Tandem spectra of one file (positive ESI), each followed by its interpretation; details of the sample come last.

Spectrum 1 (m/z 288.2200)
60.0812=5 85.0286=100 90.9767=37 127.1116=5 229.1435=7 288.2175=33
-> Not annotated. tR 228 s.

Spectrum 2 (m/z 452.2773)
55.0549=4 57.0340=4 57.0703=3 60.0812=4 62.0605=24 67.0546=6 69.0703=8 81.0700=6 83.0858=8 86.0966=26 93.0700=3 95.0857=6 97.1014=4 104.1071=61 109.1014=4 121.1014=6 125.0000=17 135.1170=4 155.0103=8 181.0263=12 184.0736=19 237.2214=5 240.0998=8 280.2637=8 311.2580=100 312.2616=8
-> Ion formula C21H43NO7P+; adduct and structure open. Confidence 1.00. tR 342 s.
Assigned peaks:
311.2580 C19H35O3+
280.2637 C18H34NO+
240.0998 C8H19NO5P+
237.2214 C16H29O+
184.0736 C5H15NO4P+
181.0263 C5H10O5P+
155.0103 C3H8O5P+
125.0000 C2H6O4P+
121.1014 C9H13+
109.1014 C8H13+
104.1071 C5H14NO+
97.1014 C7H13+
95.0857 C7H11+
86.0966 C5H12N+
83.0858 C6H11+
81.0700 C6H9+
69.0703 C5H9+
67.0546 C5H7+
62.0605 C2H8NO+

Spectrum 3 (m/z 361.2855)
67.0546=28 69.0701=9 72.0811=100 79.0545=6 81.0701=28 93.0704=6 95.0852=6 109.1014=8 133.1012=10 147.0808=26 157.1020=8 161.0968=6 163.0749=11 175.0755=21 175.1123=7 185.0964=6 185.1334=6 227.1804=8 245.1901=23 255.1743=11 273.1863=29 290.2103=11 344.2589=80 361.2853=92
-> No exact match. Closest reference: putrescine-C11:0, CCCCCCCCCCC(=O)NCCCCN ([M+H]+ 257.2587), shifted by +104.0262 (+C7H4O). That gives C22H36N2O2 ([M+H]+). Treat the relationship as a lead only. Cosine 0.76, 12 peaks. tR 268 s.
Assigned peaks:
361.2853 C22H37N2O2+ precursor
344.2589 C22H34NO2+ (loss of NH3)
273.1863 C18H25O2+ (loss of C4H12N2)
185.0964 C13H13O+
175.1123 C12H15O+
161.0968 C11H13O+
109.1014 C8H13+
95.0852 C7H11+
81.0701 C6H9+
72.0811 C4H10N+
69.0701 C5H9+
67.0546 C5H7+

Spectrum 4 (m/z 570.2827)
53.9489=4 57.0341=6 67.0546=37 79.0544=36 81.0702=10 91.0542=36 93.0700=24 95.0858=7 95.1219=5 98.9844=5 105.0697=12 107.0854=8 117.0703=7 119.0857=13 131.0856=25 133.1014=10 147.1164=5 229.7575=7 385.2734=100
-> Ion formula C28H45NO9P+; adduct and structure open. Likely class: Glycerophospholipids. Confidence 1.00. tR 349 s.
Assigned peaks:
147.1164 C11H15+
133.1014 C10H13+
131.0856 C10H11+
119.0857 C9H11+
117.0703 C9H9+
107.0854 C8H11+
105.0697 C8H9+
98.9844 H4O4P+
95.0858 C7H11+
93.0700 C7H9+
91.0542 C7H7+
81.0702 C6H9+
79.0544 C6H7+
67.0546 C5H7+
57.0341 C3H5O+

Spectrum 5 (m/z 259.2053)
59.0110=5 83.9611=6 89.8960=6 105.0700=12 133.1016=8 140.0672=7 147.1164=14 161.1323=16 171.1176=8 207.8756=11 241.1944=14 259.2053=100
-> Ion formula C18H27O+; adduct and structure open. Confidence 0.99. tR 391 s.
Structure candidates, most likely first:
Bolandiol, CC12CCC3C4CCC(O)C=C4CCC3C1CCC2O as [M+H-H2O]+ (9%)
CC12CCC3C4CCCC=C4CCC3C1CCC2=O as [M+H]+ (8%)
CC12CCC3C4CC=CCC4CCC3C1CCC2=O as [M+H]+ (in silico) (3%)
none of these (80%)
Assigned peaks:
259.2053 C18H27O+ precursor
241.1944 C18H25+ (loss of H2O)
171.1176 C13H15+ (loss of C5H12O)
161.1323 C12H17+ (loss of C6H10O)
147.1164 C11H15+
133.1016 C10H13+
105.0700 C8H9+

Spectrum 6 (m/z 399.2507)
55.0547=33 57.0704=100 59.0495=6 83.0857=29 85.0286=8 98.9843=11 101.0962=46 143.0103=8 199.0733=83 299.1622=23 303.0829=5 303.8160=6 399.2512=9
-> Ion formula C18H40O7P+; adduct and structure open. Confidence 1.00. tR 386 s.
Assigned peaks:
399.2512 C18H40O7P+ precursor
299.1622 C12H28O6P+
199.0733 C6H16O5P+
143.0103 C2H8O5P+
101.0962 C6H13O+
98.9843 H4O4P+
85.0286 C4H5O2+
83.0857 C6H11+
59.0495 C3H7O+
57.0704 C4H9+
55.0547 C4H7+

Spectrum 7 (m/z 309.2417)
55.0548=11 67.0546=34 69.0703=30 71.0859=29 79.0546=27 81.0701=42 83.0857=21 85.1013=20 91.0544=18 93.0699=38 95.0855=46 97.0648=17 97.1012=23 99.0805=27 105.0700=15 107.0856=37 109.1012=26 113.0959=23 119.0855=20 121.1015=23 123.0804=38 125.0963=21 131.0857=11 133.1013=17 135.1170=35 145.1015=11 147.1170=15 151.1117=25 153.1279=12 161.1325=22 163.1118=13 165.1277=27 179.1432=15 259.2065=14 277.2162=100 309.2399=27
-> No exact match. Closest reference: FA 18:1;O methyl ester ([M+H-H2O]+ 295.2632), shifted by +13.9793 (+O -H2). Ion formula C19H33O3+. Most simply CH2 oxidized to a carbonyl, position undetermined. The formula is firmer than the structure. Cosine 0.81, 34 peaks. tR 301 s.
Assigned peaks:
309.2399 C19H33O3+ precursor
277.2162 C18H29O2+ (loss of CH4O)
259.2065 C18H27O+ (loss of CH6O2)
179.1432 C12H19O+
165.1277 C11H17O+
163.1118 C11H15O+
161.1325 C12H17+
153.1279 C10H17O+
151.1117 C10H15O+
147.1170 C11H15+
135.1170 C10H15+
133.1013 C10H13+
125.0963 C8H13O+
123.0804 C8H11O+
121.1015 C9H13+
119.0855 C9H11+
109.1012 C8H13+
107.0856 C8H11+
105.0700 C8H9+
99.0805 C6H11O+
97.1012 C7H13+
97.0648 C6H9O+
95.0855 C7H11+
93.0699 C7H9+
91.0544 C7H7+
85.1013 C6H13+
83.0857 C6H11+
81.0701 C6H9+
79.0546 C6H7+
71.0859 C5H11+
69.0703 C5H9+
67.0546 C5H7+
55.0548 C4H7+

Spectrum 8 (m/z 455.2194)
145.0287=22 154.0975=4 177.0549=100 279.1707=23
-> Ion C25H31N2O6+, likely [M+H]+ of C25H30N2O6; structure open. Confidence 0.99. tR 226 s.
Structure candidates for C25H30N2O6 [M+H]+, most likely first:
COc1cc(C=CC(=O)NCCCCCNC(=O)C=Cc2ccc(O)c(OC)c2)ccc1O (in silico) (21%)
none of these (79%)
Assigned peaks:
279.1707 C15H23N2O3+
177.0549 C10H9O3+
145.0287 C9H5O2+

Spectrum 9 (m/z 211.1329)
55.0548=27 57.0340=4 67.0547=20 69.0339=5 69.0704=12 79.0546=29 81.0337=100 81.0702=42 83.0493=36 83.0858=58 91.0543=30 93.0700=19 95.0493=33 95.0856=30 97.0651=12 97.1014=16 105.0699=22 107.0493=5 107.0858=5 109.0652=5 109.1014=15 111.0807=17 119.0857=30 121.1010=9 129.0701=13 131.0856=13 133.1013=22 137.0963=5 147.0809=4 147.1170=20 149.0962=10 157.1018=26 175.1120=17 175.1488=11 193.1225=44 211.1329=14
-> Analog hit: Dodecanedioic acid | O=C(O)CCCCCCCCCCC(=O)O | [M+H-H2O]+ | delta -2.0157 | -H2. Ion formula C12H19O3+. Treat the relationship as a lead only. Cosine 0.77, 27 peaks. tR 275 s.
Assigned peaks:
211.1329 C12H19O3+ precursor
157.1018 C12H13+ (loss of 3 H2O)
149.0962 C10H13O+ (loss of C2H6O2)
147.1170 C11H15+ (loss of CH2O2 + H2O)
147.0809 C10H11O+ (loss of C2H8O2)
133.1013 C10H13+ (loss of C2H6O3)
131.0856 C10H11+ (loss of C2H8O3)
129.0701 C10H9+ (loss of C2H10O3)
121.1010 C9H13+ (loss of C3H6O3)
119.0857 C9H11+ (loss of C3H8O3)
111.0807 C7H11O+
109.1014 C8H13+
109.0652 C7H9O+
107.0858 C8H11+
105.0699 C8H9+
97.1014 C7H13+
97.0651 C6H9O+
95.0856 C7H11+
95.0493 C6H7O+
93.0700 C7H9+
91.0543 C7H7+
83.0858 C6H11+
83.0493 C5H7O+
81.0702 C6H9+
81.0337 C5H5O+
79.0546 C6H7+
69.0704 C5H9+
69.0339 C4H5O+
67.0547 C5H7+
57.0340 C3H5O+
55.0548 C4H7+

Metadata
Source: Mus musculus
Mass spectrometer: Q Exactive
Method: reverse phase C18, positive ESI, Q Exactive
Material: stomach
Extract: methanol-water (1:1)
Study: ABX 3D Mouse Plates 1-16
